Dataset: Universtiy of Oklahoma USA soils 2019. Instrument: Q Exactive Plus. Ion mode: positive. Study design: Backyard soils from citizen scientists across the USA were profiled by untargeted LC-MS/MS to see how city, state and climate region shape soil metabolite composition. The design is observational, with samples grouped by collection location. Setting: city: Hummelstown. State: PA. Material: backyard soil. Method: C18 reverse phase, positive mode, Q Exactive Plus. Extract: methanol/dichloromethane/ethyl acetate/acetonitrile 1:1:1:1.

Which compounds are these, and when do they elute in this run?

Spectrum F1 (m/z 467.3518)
> 55.0550, 97 <C4H7+>
> 57.0706, 132 <C4H9+>
> 67.0549, 161 <C5H7+>
> 69.0705, 142 <C5H9+>
> 81.0704, 806 <C6H9+>
> 83.0861, 119 <C6H11+>
> 93.0703, 161 <C7H9+>
> 95.0858, 1000 <C7H11+>
> 107.0856, 106 <C8H11+>
> 109.1014, 383 <C8H13+>
> 121.1013, 100 <C9H13+>
> 123.1168, 402 <C9H15+>
> 137.1323, 819 <C10H17+>
> 169.1012, 102
> 179.1792, 151 <C13H23+>
> 227.1431, 103 <C16H19O+>
> 407.3304, 446
> 467.3554, 136 <precursor>
Level 3: related to the [M+H-H2O]+ ion of Betulinic Acid, C=C(C)C1CCC2(C(=O)O)CCC3(C)C(CCC4C5(C)CCC(O)C(C)(C)C5CCC43C)C12, with +CO (+27.9949 Da). Ion formula C31H47O3+. Treat the relationship as a lead only. It comes off at 7.9 min.

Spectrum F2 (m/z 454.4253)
> 55.0549, 139 <C4H7+>
> 57.0706, 245 <C4H9+>
> 67.0548, 157 <C5H7+>
> 69.0705, 206 <C5H9+>
> 71.0859, 173 <C5H11+>
> 81.0703, 295 <C6H9+>
> 83.0860, 148 <C6H11+>
> 85.1015, 60 <C6H13+>
> 93.0703, 90 <C7H9+>
> 95.0859, 306 <C7H11+>
> 97.1016, 144 <C7H13+>
> 107.0854, 67 <C8H11+>
> 109.1014, 149 <C8H13+>
> 121.1011, 91 <C9H13+>
> 123.1170, 85 <C9H15+>
> 135.1170, 61 <C10H15+>
> 244.2625, 100
> 436.4146, 1000 <C28H54NO2+ (loss of H2O)>
C28H56NO3+; most likely C28H55NO3 as [M+H]+. No structure assigned. Class: Fatty Acyls. Confidence 0.84. It comes off at 9.3 min.

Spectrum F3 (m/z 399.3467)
> 55.0549, 279 <C4H7+>
> 57.0706, 315 <C4H9+>
> 67.0549, 402 <C5H7+>
> 69.0705, 1000 <C5H9+>
> 71.0861, 240 <C5H11+>
> 81.0703, 642 <C6H9+>
> 83.0859, 275 <C6H11+>
> 85.1018, 107 <C6H13+>
> 93.0703, 299 <C7H9+>
> 95.0858, 504 <C7H11+>
> 97.1017, 219 <C7H13+>
> 107.0859, 193 <C8H11+>
> 109.1014, 310 <C8H13+>
> 111.1168, 88 <C8H15+>
> 121.1013, 228 <C9H13+>
> 123.1171, 91 <C9H15+>
> 335.3300, 98
> 363.3260, 406 <C24H43O2+ (loss of 2 H2O)>
C24H47O4+; most likely C24H46O4 as [M+H]+. No structure assigned. Class: Fatty Acyls. Confidence 0.96. It comes off at 8.5 min.
Chance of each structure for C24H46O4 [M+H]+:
- Tetracosanedioic acid, O=C(O)CCCCCCCCCCCCCCCCCCCCCCC(=O)O, p=0.50
- none of these, p=0.50

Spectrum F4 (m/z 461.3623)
> 55.0548, 246 <C4H7+>
> 57.0705, 565 <C4H9+>
> 67.0548, 206 <C5H7+>
> 69.0705, 607 <C5H9+>
> 71.0862, 218 <C5H11+>
> 81.0703, 422 <C6H9+>
> 83.0861, 404 <C6H11+>
> 93.0701, 201 <C7H9+>
> 95.0861, 533 <C7H11+>
> 119.0852, 238 <C9H11+>
> 133.1012, 168 <C10H13+>
> 149.0964, 176 <C10H13O+>
> 165.0914, 1000 <C10H13O2+>
> 175.0745, 156
> 175.1108, 163
> 193.0860, 214 <C11H13O3+>
> 203.1064, 174 <C13H15O2+>
> 427.3564, 438
Composition C29H49O4+; not identified further. Confidence 0.99. It comes off at 9.1 min.

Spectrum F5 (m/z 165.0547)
> 59.0611, 50
> 66.0344, 66
> 83.0608, 366
> 91.0545, 161 <C7H7+ (loss of C2H2O3)>
> 95.0858, 16
> 107.0606, 348
> 119.0492, 317 <C8H7O+ (loss of CH2O2)>
> 123.0918, 16
> 124.0869, 177
> 147.0439, 1000 <C9H7O2+ (loss of H2O)>
> 148.0867, 361
> 165.0545, 35 <precursor>
Composition C9H9O3+; not identified further. Class: Cinnamic acids and derivatives. Confidence 1.00. It comes off at 8.7 min.

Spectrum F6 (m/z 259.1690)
> 55.0549, 38
> 57.0707, 42 <C4H9+>
> 69.0705, 40 <C5H9+>
> 79.0550, 42 <C6H7+>
> 81.0701, 51 <C6H9+>
> 93.0705, 53 <C7H9+>
> 105.0703, 103 <C8H9+>
> 107.0856, 59 <C8H11+>
> 119.0858, 121 <C9H11+>
> 131.0853, 59 <C10H11+>
> 143.0854, 170 <C11H11+>
> 145.1010, 109 <C11H13+>
> 157.1011, 179 <C12H13+>
> 171.1167, 219 <C13H15+ (loss of C4H8O2)>
> 185.1318, 50
> 213.1635, 1000 <C16H21+ (loss of CH2O2)>
> 231.1736, 121
> 259.1688, 465 <precursor>
Composition C17H23O2+; not identified further. Confidence 1.00. It comes off at 7.7 min.

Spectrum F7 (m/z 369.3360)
> 55.0550, 261 <C4H7+>
> 57.0706, 419 <C4H9+>
> 67.0547, 464 <C5H7+>
> 69.0704, 523 <C5H9+>
> 71.0860, 117 <C5H11+>
> 79.0549, 104 <C6H7+>
> 81.0703, 1000 <C6H9+>
> 83.0860, 529 <C6H11+>
> 93.0702, 102 <C7H9+>
> 95.0858, 971 <C7H11+>
> 97.1017, 334 <C7H13+>
> 109.1015, 606 <C8H13+>
> 111.1171, 236 <C8H15+>
> 121.1011, 89 <C9H13+>
> 123.1166, 114 <C9H15+>
> 137.1327, 81 <C10H17+>
> 333.3148, 109 <C23H41O+ (loss of 2 H2O)>
> 369.3409, 131 <precursor>
Composition C23H45O3+; not identified further. Confidence 1.00. It comes off at 8.7 min.

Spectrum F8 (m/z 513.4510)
> 55.0549, 492 <C4H7+>
> 57.0706, 448 <C4H9+>
> 67.0548, 478 <C5H7+>
> 69.0704, 1000 <C5H9+>
> 71.0862, 287 <C5H11+>
> 81.0703, 772 <C6H9+>
> 83.0860, 465 <C6H11+>
> 93.0702, 583 <C7H9+>
> 95.0859, 558 <C7H11+>
> 97.0652, 223 <C6H9O+>
> 97.1015, 381 <C7H13+>
> 109.1014, 241 <C8H13+>
> 121.1015, 603 <C9H13+>
> 139.1115, 699 <C9H15O+>
> 157.1223, 272 <C9H17O2+>
> 321.3157, 476 <C22H41O+>
> 459.4200, 279 <C31H55O2+ (loss of 3 H2O)>
> 477.4276, 679
C31H61O5+ fits the precursor and fragments; [M+H]+ of C31H60O5. Structure not assigned. It comes off at 9.4 min.

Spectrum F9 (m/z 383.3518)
> 55.0550, 343 <C4H7+>
> 57.0706, 416 <C4H9+>
> 67.0548, 609 <C5H7+>
> 69.0705, 692 <C5H9+>
> 71.0861, 275 <C5H11+>
> 79.0549, 115 <C6H7+>
> 81.0704, 786 <C6H9+>
> 83.0860, 602 <C6H11+>
> 85.1017, 161 <C6H13+>
> 93.0703, 107 <C7H9+>
> 95.0859, 1000 <C7H11+>
> 97.1015, 578 <C7H13+>
> 109.1014, 551 <C8H13+>
> 111.1170, 284 <C8H15+>
> 123.1171, 226 <C9H15+>
> 125.1326, 121 <C9H17+>
> 347.3301, 370 <C24H43O+ (loss of 2 H2O)>
> 383.3520, 116 <precursor>
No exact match. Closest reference: FA 22:1 ([M+H]+ 339.3258), shifted by +44.0262 (+C2H4O). Ion C24H47O3+, neutral C24H46O3. It comes off at 8.9 min.

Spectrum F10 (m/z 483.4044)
> 55.0549, 257 <C4H7+>
> 57.0341, 123 <C3H5O+>
> 57.0706, 349 <C4H9+>
> 67.0548, 250 <C5H7+>
> 69.0705, 340 <C5H9+>
> 71.0861, 178 <C5H11+>
> 81.0703, 412 <C6H9+>
> 83.0861, 223 <C6H11+>
> 93.0704, 127 <C7H9+>
> 95.0859, 299 <C7H11+>
> 97.1014, 189 <C7H13+>
> 107.0859, 116 <C8H11+>
> 109.1013, 171 <C8H13+>
> 121.1013, 172 <C9H13+>
> 391.3547, 224
> 427.3782, 170 <C26H51O4+ (loss of C3H4O)>
> 465.3935, 122 <C29H53O4+ (loss of H2O)>
> 483.4046, 1000 <precursor>
Formula C29H54O5 ([M+H]+), rings plus double bonds: 3. No structure assigned. It comes off at 8.7 min.

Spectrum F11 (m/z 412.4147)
> 55.0551, 321 <C4H7+>
> 57.0706, 414 <C4H9+>
> 67.0549, 211 <C5H7+>
> 69.0705, 444 <C5H9+>
> 71.0861, 200 <C5H11+>
> 81.0705, 400 <C6H9+>
> 83.0862, 440 <C6H11+>
> 86.0606, 65 <C4H8NO+>
> 93.0704, 199 <C7H9+>
> 95.0859, 323 <C7H11+>
> 97.1013, 312 <C7H13+>
> 107.0857, 147 <C8H11+>
> 109.1015, 74 <C8H13+>
> 121.1012, 62 <C9H13+>
> 135.1170, 83 <C10H15+>
> 359.3658, 85
> 377.3766, 360
> 394.4037, 1000 <C26H52NO+ (loss of H2O)>
Composition C26H54NO2+; not identified further. Confidence 1.00. It comes off at 9.0 min.

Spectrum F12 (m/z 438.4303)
> 55.0550, 345 <C4H7+>
> 57.0706, 328 <C4H9+>
> 67.0548, 464 <C5H7+>
> 69.0704, 514 <C5H9+>
> 71.0498, 61 <C4H7O+>
> 71.0861, 164 <C5H11+>
> 81.0704, 803 <C6H9+>
> 83.0859, 652 <C6H11+>
> 95.0859, 1000 <C7H11+>
> 97.1017, 521 <C7H13+>
> 109.1014, 538 <C8H13+>
> 111.1167, 216 <C8H15+>
> 123.1168, 200 <C9H15+>
> 137.1326, 107 <C10H17+>
> 375.3970, 113
> 403.3942, 298 <C28H51O+ (loss of H2O + NH3)>
> 421.4025, 190
> 438.4314, 198 <precursor>
Composition C28H56NO2+; not identified further. Confidence 0.99. It comes off at 9.7 min.

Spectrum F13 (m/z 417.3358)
> 57.0706, 254 <C4H9+>
> 69.0703, 52 <C5H9+>
> 71.0862, 75 <C5H11+>
> 81.0704, 77 <C6H9+>
> 85.1014, 60 <C6H13+>
> 95.0860, 47 <C7H11+>
> 107.0492, 37
> 123.0442, 38
> 137.0594, 260 <C8H9O2+>
> 151.0754, 57 <C9H11O2+>
> 153.0544, 1000 <C8H9O3+>
> 163.0755, 66 <C10H11O2+>
> 163.8092, 34
> 167.0700, 63 <C9H11O3+>
> 179.0703, 84 <C10H11O3+>
> 189.0914, 44 <C12H13O2+>
> 193.0861, 201 <C11H13O3+>
> 417.3368, 199 <precursor>
Composition C27H45O3+; not identified further. Confidence 1.00. It comes off at 9.8 min.

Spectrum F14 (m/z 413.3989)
> 55.0549, 483 <C4H7+>
> 57.0705, 778 <C4H9+>
> 67.0549, 376 <C5H7+>
> 69.0704, 740 <C5H9+>
> 71.0861, 519 <C5H11+>
> 79.0548, 294 <C6H7+>
> 81.0703, 1000 <C6H9+>
> 83.0860, 651 <C6H11+>
> 85.1016, 366 <C6H13+>
> 93.0701, 424 <C7H9+>
> 95.0860, 832 <C7H11+>
> 97.1014, 424 <C7H13+>
> 107.0855, 366 <C8H11+>
> 109.1011, 543 <C8H13+>
> 121.1014, 370 <C9H13+>
> 135.1167, 300 <C10H15+>
> 335.3303, 275 <C23H43O+ (loss of C3H10O2)>
> 363.3246, 349
C26H53O3+; most likely C26H52O3 as [M+H]+. No structure assigned. Class: Fatty Acyls. Confidence 0.99. It comes off at 9.4 min.
Chance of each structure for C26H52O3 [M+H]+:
- 6-hydroxyhexacosanoic acid, CCCCCCCCCCCCCCCCCCCCC(O)CCCCC(=O)O, p=0.07
- 7-hydroxyhexacosanoic acid, CCCCCCCCCCCCCCCCCCCC(O)CCCCCC(=O)O, p=0.05
- none of these, p=0.88

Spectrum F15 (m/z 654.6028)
> 55.0550, 178 <C4H7+>
> 60.0451, 1000 <C2H6NO+>
> 67.0549, 236 <C5H7+>
> 69.0704, 171 <C5H9+>
> 79.0547, 78 <C6H7+>
> 81.0703, 183 <C6H9+>
> 83.0859, 154 <C6H11+>
> 91.0546, 172 <C7H7+>
> 93.0703, 164 <C7H9+>
> 95.0860, 245 <C7H11+>
> 105.0701, 138 <C8H9+>
> 119.0856, 163 <C9H11+>
> 262.2522, 329
> 280.2633, 410 <C18H34NO+>
> 298.2738, 159 <C18H36NO2+>
> 618.5804, 140
> 636.5916, 953 <C40H78NO4+ (loss of H2O)>
> 654.5994, 189 <precursor>
C40H80NO5+; most likely C40H79NO5 as [M+H]+. No structure assigned. Class: Sphingolipids. Confidence 0.97. It comes off at 11.8 min.

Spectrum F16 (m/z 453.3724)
> 67.0548, 180 <C5H7+>
> 69.0704, 192 <C5H9+>
> 81.0703, 742 <C6H9+>
> 93.0702, 156 <C7H9+>
> 95.0858, 1000 <C7H11+>
> 105.0702, 133 <C8H9+>
> 107.0858, 228 <C8H11+>
> 109.1013, 396 <C8H13+>
> 119.0856, 232 <C9H11+>
> 121.1010, 199 <C9H13+>
> 123.1168, 224 <C9H15+>
> 133.1010, 178 <C10H13+>
> 137.1323, 412 <C10H17+>
> 147.1166, 149 <C11H15+>
> 175.1480, 148 <C13H19+>
> 189.1635, 195 <C14H21+>
> 203.1792, 302 <C15H23+>
> 393.3510, 393 <C29H45+ (loss of C2H4O2)>
Composition C31H49O2+; not identified further. Confidence 1.00. It comes off at 9.1 min.

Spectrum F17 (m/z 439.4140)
> 55.0549, 370 <C4H7+>
> 57.0706, 312 <C4H9+>
> 67.0548, 464 <C5H7+>
> 69.0705, 589 <C5H9+>
> 71.0499, 69 <C4H7O+>
> 71.0860, 106 <C5H11+>
> 81.0703, 670 <C6H9+>
> 83.0860, 469 <C6H11+>
> 95.0859, 1000 <C7H11+>
> 97.1016, 411 <C7H13+>
> 109.1013, 572 <C8H13+>
> 111.1167, 241 <C8H15+>
> 123.1165, 211 <C9H15+>
> 135.1168, 75 <C10H15+>
> 137.1329, 105 <C10H17+>
> 385.3807, 79
> 403.3927, 118 <C28H51O+ (loss of 2 H2O)>
> 421.4051, 86 <C28H53O2+ (loss of H2O)>
C28H55O3+; most likely C28H54O3 as [M+H]+. No structure assigned. Class: Fatty Acyls. Confidence 0.74. It comes off at 9.9 min.

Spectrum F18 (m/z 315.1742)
> 57.0706, 18
> 91.0546, 383 <C7H7+>
> 115.0543, 33
> 117.0700, 1000 <C9H9+>
> 187.1117, 22
> 315.1779, 32 <precursor>
Composition C23H23O+; not identified further. Confidence 0.97. It comes off at 7.3 min.

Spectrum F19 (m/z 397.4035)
> 55.0549, 360 <C4H7+>
> 57.0706, 312 <C4H9+>
> 67.0547, 330 <C5H7+>
> 69.0705, 364 <C5H9+>
> 71.0495, 43 <C4H7O+>
> 71.0862, 229 <C5H11+>
> 81.0704, 762 <C6H9+>
> 83.0859, 507 <C6H11+>
> 85.1017, 120 <C6H13+>
> 93.0703, 55 <C7H9+>
> 95.0859, 1000 <C7H11+>
> 97.1016, 331 <C7H13+>
> 109.1014, 464 <C8H13+>
> 111.1166, 170 <C8H15+>
> 123.1171, 205 <C9H15+>
> 137.1327, 115 <C10H17+>
> 361.3836, 95 <C26H49+ (loss of 2 H2O)>
> 379.3932, 99 <C26H51O+ (loss of H2O)>
Composition C26H53O2+; not identified further. Class: Fatty Acyls. Confidence 1.00. It comes off at 9.8 min.

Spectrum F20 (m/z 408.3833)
> 55.0549, 569 <C4H7+>
> 57.0706, 1000 <C4H9+>
> 67.0549, 233 <C5H7+>
> 69.0705, 754 <C5H9+>
> 71.0861, 689 <C5H11+>
> 81.0704, 658 <C6H9+>
> 83.0859, 583 <C6H11+>
> 85.1016, 366 <C6H13+>
> 93.0702, 321 <C7H9+>
> 95.0859, 622 <C7H11+>
> 97.1016, 436 <C7H13+>
> 107.0857, 306 <C8H11+>
> 109.1014, 310 <C8H13+>
> 121.1015, 313 <C9H13+>
> 135.1169, 324 <C10H15+>
> 149.1323, 250 <C11H17+>
> 331.3357, 286 <C24H43+ (loss of C2H7NO2)>
> 349.3464, 468 <C24H45O+ (loss of C2H5NO)>
Best ion formula, uncertain: C26H50NO2+. Another ion of the same compound would help confirm this. Confidence 0.55. It comes off at 8.9 min.

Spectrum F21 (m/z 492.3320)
> 81.0703, 29
> 87.0447, 204 <C4H7O2+>
> 98.0000, 32
> 131.0856, 244 <C10H11+>
> 143.0855, 49 <C11H11+>
> 151.0387, 30
> 159.1163, 42 <C12H15+>
> 173.1324, 1000 <C13H17+>
> 185.1325, 197 <C14H17+>
> 234.8324, 27
> 255.2110, 242 <C19H27+>
> 327.2303, 288
> 352.0416, 26
> 353.3274, 28
C28H46NO6+; most likely C28H42O6 as [M+NH4]+. No structure assigned. Class: Prenol lipids. Confidence 0.96. It comes off at 7.8 min.
Chance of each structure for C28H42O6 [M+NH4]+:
- CC(=O)OCCOCCOCCOC(=O)C1(C)CCCC2(C)c3ccc(C(C)C)cc3CCC12 (in silico), p=0.21
- none of these, p=0.79

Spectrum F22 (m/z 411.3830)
> 55.0549, 312 <C4H7+>
> 57.0706, 353 <C4H9+>
> 67.0548, 489 <C5H7+>
> 69.0704, 556 <C5H9+>
> 71.0861, 203 <C5H11+>
> 81.0703, 980 <C6H9+>
> 83.0860, 562 <C6H11+>
> 85.1015, 98 <C6H13+>
> 93.0704, 117 <C7H9+>
> 95.0858, 1000 <C7H11+>
> 97.1015, 454 <C7H13+>
> 107.0857, 103 <C8H11+>
> 109.1013, 532 <C8H13+>
> 111.1170, 278 <C8H15+>
> 123.1170, 198 <C9H15+>
> 137.1321, 103 <C10H17+>
> 357.3496, 130
> 375.3615, 275 <C26H47O+ (loss of 2 H2O)>
Composition C26H51O3+; not identified further. Confidence 0.99. It comes off at 9.4 min.

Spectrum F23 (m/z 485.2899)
> 91.0546, 426 <C7H7+>
> 95.0859, 24
> 104.0623, 29
> 105.0702, 104 <C8H9+>
> 133.1012, 1000 <C10H13+>
> 147.0806, 36
> 189.1639, 29
> 425.3413, 57
Composition C29H41O6+; not identified further. Class: Benzene and substituted derivatives. Confidence 1.00. It comes off at 7.6 min.

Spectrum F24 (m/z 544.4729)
> 60.0451, 117 <C2H6NO+>
> 67.0547, 23 <C5H7+>
> 81.0703, 102 <C6H9+>
> 93.0701, 52 <C7H9+>
> 95.0856, 98 <C7H11+>
> 105.0702, 56 <C8H9+>
> 107.0857, 69 <C8H11+>
> 109.1011, 68 <C8H13+>
> 119.0854, 48 <C9H11+>
> 121.1008, 21 <C9H13+>
> 133.1011, 59 <C10H13+>
> 135.1166, 25 <C10H15+>
> 137.1329, 17 <C10H17+>
> 147.1163, 50 <C11H15+>
> 149.1323, 23 <C11H17+>
> 161.1324, 23 <C12H17+>
> 526.4615, 72 <C35H60NO2+ (loss of H2O)>
> 544.4722, 1000 <precursor>
Formula C35H61NO3 ([M+H]+), rings plus double bonds: 6. No structure assigned. It comes off at 8.4 min.

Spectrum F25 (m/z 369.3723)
> 55.0549, 379 <C4H7+>
> 57.0706, 483 <C4H9+>
> 67.0548, 438 <C5H7+>
> 69.0705, 475 <C5H9+>
> 71.0497, 110 <C4H7O+>
> 71.0860, 307 <C5H11+>
> 81.0703, 895 <C6H9+>
> 83.0860, 663 <C6H11+>
> 85.1014, 134 <C6H13+>
> 95.0859, 1000 <C7H11+>
> 97.1015, 433 <C7H13+>
> 109.1013, 585 <C8H13+>
> 111.1169, 237 <C8H15+>
> 123.1170, 207 <C9H15+>
> 125.1324, 97 <C9H17+>
> 137.1323, 111 <C10H17+>
> 333.3508, 159 <C24H45+ (loss of 2 H2O)>
> 351.3620, 148 <C24H47O+ (loss of H2O)>
Level 3: related to FA 22:1, with +C2H6 (+30.0470 Da). Likely C24H48O2, observed as [M+H]+. It comes off at 9.3 min.

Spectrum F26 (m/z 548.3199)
> 93.0703, 39 <C7H9+>
> 105.0702, 43 <C8H9+>
> 107.0858, 33 <C8H11+>
> 119.0856, 25 <C9H11+>
> 121.1011, 86 <C9H13+>
> 161.1322, 23 <C12H17+>
> 161.1928, 18
> 176.1437, 29 <C12H18N+>
> 188.1438, 81 <C13H18N+>
> 189.1272, 41 <C13H17O+>
> 207.1374, 109 <C13H19O2+>
> 234.1484, 256 <C14H20NO2+>
> 252.1591, 64 <C14H22NO3+>
> 312.1805, 25 <C16H26NO5+>
> 376.1732, 26 <C18H27NNaO6+>
> 436.1919, 25
> 488.2948, 96
> 548.3188, 1000 <precursor>
C28H47NNaO8+; most likely C28H47NO8 as [M+Na]+. No structure assigned. Class: Carboxylic acids and derivatives. Confidence 0.93. It comes off at 7.4 min.

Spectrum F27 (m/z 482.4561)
> 55.0548, 83 <C4H7+>
> 57.0705, 244 <C4H9+>
> 67.0547, 180 <C5H7+>
> 69.0704, 303 <C5H9+>
> 71.0861, 98 <C5H11+>
> 79.0546, 51 <C6H7+>
> 81.0703, 286 <C6H9+>
> 83.0860, 189 <C6H11+>
> 85.1019, 62 <C6H13+>
> 93.0701, 46 <C7H9+>
> 95.0859, 301 <C7H11+>
> 97.1013, 174 <C7H13+>
> 109.1011, 69 <C8H13+>
> 123.1171, 47 <C9H15+>
> 191.7727, 42
> 231.0434, 48
> 391.8083, 51
> 464.4461, 1000 <C30H58NO2+ (loss of H2O)>
C30H60NO3+; most likely C30H59NO3 as [M+H]+. No structure assigned. Confidence 0.74. It comes off at 9.8 min.
